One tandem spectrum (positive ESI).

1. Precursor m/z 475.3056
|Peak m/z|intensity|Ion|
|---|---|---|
|81.0700|571|C6H9+|
|83.0493|999|C5H7O+|
|93.0700|541|C7H9+|
|95.0856|529|C7H11+|
|105.0699|736|C8H9+|
|107.0855|521|C8H11+|
|119.0855|368|C9H11+|
|121.1012|429||
|131.0854|402|C10H11+|
|133.1012|604||
|135.0803|440|C9H11O+|
|147.1167|393|C11H15+|
|159.1168|594||
|457.2955|385|C28H41O5+ loss of H2O|
Result: Ion formula C28H43O6+; adduct and structure open. Retention time: 8.6 min.

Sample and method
Source given for the study: environmental samples
MS platform: Q Exactive
Preparation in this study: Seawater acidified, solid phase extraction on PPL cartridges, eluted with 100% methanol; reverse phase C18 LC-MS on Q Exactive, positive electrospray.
Extract: solid phase extraction (PPL), methanol
Method: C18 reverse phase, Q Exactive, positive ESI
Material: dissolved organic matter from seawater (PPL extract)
Title: Lab ETNP 2017 and 2018
